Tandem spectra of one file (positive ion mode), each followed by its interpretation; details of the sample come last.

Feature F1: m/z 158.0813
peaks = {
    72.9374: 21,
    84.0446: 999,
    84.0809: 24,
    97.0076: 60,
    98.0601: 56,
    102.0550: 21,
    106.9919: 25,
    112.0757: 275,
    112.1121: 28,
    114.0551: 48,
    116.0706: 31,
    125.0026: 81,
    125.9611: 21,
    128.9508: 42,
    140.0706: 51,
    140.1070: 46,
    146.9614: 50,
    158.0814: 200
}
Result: Ion formula C7H12NO3+; adduct and structure open. Confidence 0.99. Retention 6.9 min.
Annotated peaks: m/z 84.0446 C4H6NO+ (loss of C3H6O2) | m/z 98.0601 C5H8NO+ (loss of C2H4O2) | m/z 112.0757 C6H10NO+ (loss of CH2O2) | m/z 114.0551 C5H8NO2+ (loss of C2H4O) | m/z 140.0706 C7H10NO2+ (loss of H2O) | m/z 158.0814 C7H12NO3+ (precursor)

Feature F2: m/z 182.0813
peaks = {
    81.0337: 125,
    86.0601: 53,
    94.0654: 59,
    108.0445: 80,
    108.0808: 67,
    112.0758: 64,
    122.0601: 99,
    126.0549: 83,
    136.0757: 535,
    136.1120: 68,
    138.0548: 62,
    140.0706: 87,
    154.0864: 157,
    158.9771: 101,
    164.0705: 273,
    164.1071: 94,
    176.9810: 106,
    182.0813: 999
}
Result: Ion formula C9H12NO3+; adduct and structure open. Confidence 0.99. Retention 7.0 min.
Annotated peaks: m/z 81.0337 C5H5O+ | m/z 86.0601 C4H8NO+ (loss of C5H4O2) | m/z 94.0654 C6H8N+ (loss of C3H4O3) | m/z 108.0445 C6H6NO+ (loss of C3H6O2) | m/z 108.0808 C7H10N+ (loss of C2H2O3) | m/z 112.0758 C6H10NO+ (loss of C3H2O2) | m/z 122.0601 C7H8NO+ (loss of C2H4O2) | m/z 126.0549 C6H8NO2+ (loss of C3H4O) | m/z 136.0757 C8H10NO+ (loss of CH2O2) | m/z 138.0548 C7H8NO2+ (loss of C2H4O) | m/z 140.0706 C7H10NO2+ (loss of C2H2O) | m/z 154.0864 C8H12NO2+ (loss of CO) | m/z 164.0705 C9H10NO2+ (loss of H2O) | m/z 182.0813 C9H12NO3+ (precursor)

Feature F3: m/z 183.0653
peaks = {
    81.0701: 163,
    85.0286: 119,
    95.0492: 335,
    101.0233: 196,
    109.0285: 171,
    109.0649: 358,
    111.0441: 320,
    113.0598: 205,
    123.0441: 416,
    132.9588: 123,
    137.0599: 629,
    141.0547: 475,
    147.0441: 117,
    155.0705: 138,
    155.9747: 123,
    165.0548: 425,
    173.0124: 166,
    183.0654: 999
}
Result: Ion formula C9H11O4+; adduct and structure open. Confidence 0.99. Retention 6.9 min.
Annotated peaks: m/z 81.0701 C6H9+ | m/z 85.0286 C4H5O2+ (loss of C5H6O2) | m/z 95.0492 C6H7O+ (loss of C3H4O3) | m/z 101.0233 C4H5O3+ (loss of C5H6O) | m/z 109.0285 C6H5O2+ (loss of C3H6O2) | m/z 109.0649 C7H9O+ (loss of C2H2O3) | m/z 111.0441 C6H7O2+ (loss of C3H4O2) | m/z 113.0598 C6H9O2+ (loss of C3H2O2) | m/z 123.0441 C7H7O2+ (loss of C2H4O2) | m/z 137.0599 C8H9O2+ (loss of CH2O2) | m/z 141.0547 C7H9O3+ (loss of C2H2O) | m/z 147.0441 C9H7O2+ (loss of 2 H2O) | m/z 155.0705 C8H11O3+ (loss of CO) | m/z 165.0548 C9H9O3+ (loss of H2O) | m/z 183.0654 C9H11O4+ (precursor)

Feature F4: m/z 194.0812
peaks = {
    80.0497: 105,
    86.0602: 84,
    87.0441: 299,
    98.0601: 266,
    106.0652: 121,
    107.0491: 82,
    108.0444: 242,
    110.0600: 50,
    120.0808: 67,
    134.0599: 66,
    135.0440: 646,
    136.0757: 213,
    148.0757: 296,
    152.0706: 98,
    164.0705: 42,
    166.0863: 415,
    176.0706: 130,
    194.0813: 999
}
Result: Ion formula C10H12NO3+; adduct and structure open. Confidence 0.99. Retention 6.9 min.
Annotated peaks: m/z 80.0497 C5H6N+ | m/z 86.0602 C4H8NO+ | m/z 87.0441 C4H7O2+ | m/z 98.0601 C5H8NO+ (loss of C5H4O2) | m/z 106.0652 C7H8N+ (loss of C3H4O3) | m/z 107.0491 C7H7O+ (loss of C3H5NO2) | m/z 108.0444 C6H6NO+ (loss of C4H6O2) | m/z 110.0600 C6H8NO+ (loss of C4H4O2) | m/z 120.0808 C8H10N+ (loss of C2H2O3) | m/z 134.0599 C8H8NO+ (loss of C2H4O2) | m/z 135.0440 C8H7O2+ (loss of C2H5NO) | m/z 136.0757 C8H10NO+ (loss of C2H2O2) | m/z 148.0757 C9H10NO+ (loss of CH2O2) | m/z 152.0706 C8H10NO2+ (loss of C2H2O) | m/z 164.0705 C9H10NO2+ (loss of CH2O) | m/z 166.0863 C9H12NO2+ (loss of CO) | m/z 176.0706 C10H10NO2+ (loss of H2O) | m/z 194.0813 C10H12NO3+ (precursor)

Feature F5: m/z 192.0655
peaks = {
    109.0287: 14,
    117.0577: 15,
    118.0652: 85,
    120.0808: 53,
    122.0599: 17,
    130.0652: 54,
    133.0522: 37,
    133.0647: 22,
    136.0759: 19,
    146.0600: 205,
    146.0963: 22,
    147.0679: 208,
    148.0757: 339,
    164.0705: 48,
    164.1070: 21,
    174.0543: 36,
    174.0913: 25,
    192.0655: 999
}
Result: Ion formula C10H10NO3+; adduct and structure open. Confidence 0.99. Retention 6.9 min.
Annotated peaks: m/z 109.0287 C6H5O2+ (loss of C4H5NO) | m/z 118.0652 C8H8N+ (loss of C2H2O3) | m/z 120.0808 C8H10N+ (loss of C2O3) | m/z 122.0599 C7H8NO+ (loss of C3H2O2) | m/z 130.0652 C9H8N+ (loss of CH2O3) | m/z 133.0522 C8H7NO+• | m/z 133.0647 C9H9O+ (loss of CHNO2) | m/z 136.0759 C8H10NO+ (loss of C2O2) | m/z 146.0600 C9H8NO+ (loss of CH2O2) | m/z 147.0679 C9H9NO+• | m/z 148.0757 C9H10NO+ (loss of CO2) | m/z 164.0705 C9H10NO2+ (loss of CO) | m/z 174.0543 C10H8NO2+ (loss of H2O) | m/z 192.0655 C10H10NO3+ (precursor)

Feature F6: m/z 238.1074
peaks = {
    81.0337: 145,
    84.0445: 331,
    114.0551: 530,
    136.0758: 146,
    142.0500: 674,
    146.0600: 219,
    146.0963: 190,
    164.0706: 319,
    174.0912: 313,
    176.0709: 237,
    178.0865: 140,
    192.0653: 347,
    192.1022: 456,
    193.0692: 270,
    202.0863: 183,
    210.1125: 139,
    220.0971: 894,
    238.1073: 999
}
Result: Ion formula C12H16NO4+; adduct and structure open. Confidence 0.99. Retention 6.9 min.
Annotated peaks: m/z 81.0337 C5H5O+ | m/z 84.0445 C4H6NO+ | m/z 114.0551 C5H8NO2+ | m/z 136.0758 C8H10NO+ | m/z 142.0500 C6H8NO3+ (loss of C6H8O) | m/z 146.0600 C9H8NO+ (loss of C3H8O3) | m/z 146.0963 C10H12N+ (loss of C2H4O4) | m/z 164.0706 C9H10NO2+ (loss of C3H6O2) | m/z 174.0912 C11H12NO+ (loss of CH2O2 + H2O) | m/z 176.0709 C10H10NO2+ (loss of C2H6O2) | m/z 178.0865 C10H12NO2+ (loss of C2H4O2) | m/z 192.0653 C10H10NO3+ (loss of C2H6O) | m/z 192.1022 C11H14NO2+ (loss of CH2O2) | m/z 202.0863 C12H12NO2+ (loss of 2 H2O) | m/z 210.1125 C11H16NO3+ (loss of CO) | m/z 220.0971 C12H14NO3+ (loss of H2O) | m/z 238.1073 C12H16NO4+ (precursor)

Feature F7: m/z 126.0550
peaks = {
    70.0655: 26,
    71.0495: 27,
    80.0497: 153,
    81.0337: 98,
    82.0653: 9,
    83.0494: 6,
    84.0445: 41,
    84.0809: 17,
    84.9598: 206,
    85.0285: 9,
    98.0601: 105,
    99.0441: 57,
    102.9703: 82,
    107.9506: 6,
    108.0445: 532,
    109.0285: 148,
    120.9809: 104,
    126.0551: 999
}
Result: Ion C6H8NO2+, likely [M+H]+ of C6H7NO2; structure open. Confidence 0.94. Retention 7.0 min.
Annotated peaks: m/z 70.0655 C4H8N+ (loss of C2O2) | m/z 71.0495 C4H7O+ (loss of C2HNO) | m/z 80.0497 C5H6N+ (loss of CH2O2) | m/z 81.0337 C5H5O+ (loss of CH3NO) | m/z 84.0445 C4H6NO+ (loss of C2H2O) | m/z 98.0601 C5H8NO+ (loss of CO) | m/z 99.0441 C5H7O2+ (loss of HCN) | m/z 108.0445 C6H6NO+ (loss of H2O) | m/z 109.0285 C6H5O2+ (loss of NH3) | m/z 126.0551 C6H8NO2+ (precursor)
Ranked candidates for C6H7NO2 [M+H]+: 4-aminobenzene-1,3-diol, Nc1ccc(O)cc1O: 0.15 | 4-Aminocatechol, Nc1ccc(O)c(O)c1: 0.12 | 3-aminobenzene-1,2-diol, Nc1cccc(O)c1O: 0.07 | 2-aminobenzene-1,3-diol, Nc1c(O)cccc1O: 0.05 | aminohydroquinone, Nc1cc(O)ccc1O: 0.04 | not listed: 0.57

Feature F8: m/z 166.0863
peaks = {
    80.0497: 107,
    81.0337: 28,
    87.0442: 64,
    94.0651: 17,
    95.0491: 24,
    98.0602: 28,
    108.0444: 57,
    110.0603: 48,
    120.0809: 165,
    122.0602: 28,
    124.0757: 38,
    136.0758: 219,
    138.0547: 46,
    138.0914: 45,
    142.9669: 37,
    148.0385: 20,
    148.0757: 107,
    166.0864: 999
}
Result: Ion formula C9H12NO2+; adduct and structure open. Confidence 0.99. Retention 6.9 min.
Annotated peaks: m/z 80.0497 C5H6N+ (loss of C4H6O2) | m/z 81.0337 C5H5O+ (loss of C4H7NO) | m/z 87.0442 C4H7O2+ (loss of C5H5N) | m/z 94.0651 C6H8N+ (loss of C3H4O2) | m/z 95.0491 C6H7O+ (loss of C3H5NO) | m/z 98.0602 C5H8NO+ (loss of C4H4O) | m/z 108.0444 C6H6NO+ (loss of C3H6O) | m/z 110.0603 C6H8NO+ (loss of C3H4O) | m/z 120.0809 C8H10N+ (loss of CH2O2) | m/z 122.0602 C7H8NO+ (loss of C2H4O) | m/z 124.0757 C7H10NO+ (loss of C2H2O) | m/z 136.0758 C8H10NO+ (loss of CH2O) | m/z 138.0547 C7H8NO2+ (loss of C2H4) | m/z 138.0914 C8H12NO+ (loss of CO) | m/z 148.0757 C9H10NO+ (loss of H2O) | m/z 166.0864 C9H12NO2+ (precursor)

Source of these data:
MS platform: Q Exactive
Sample: run type: blank; method: Scherzo column, positive ESI, Q Exactive
Data set: Tomato Endophyte Positive Mode
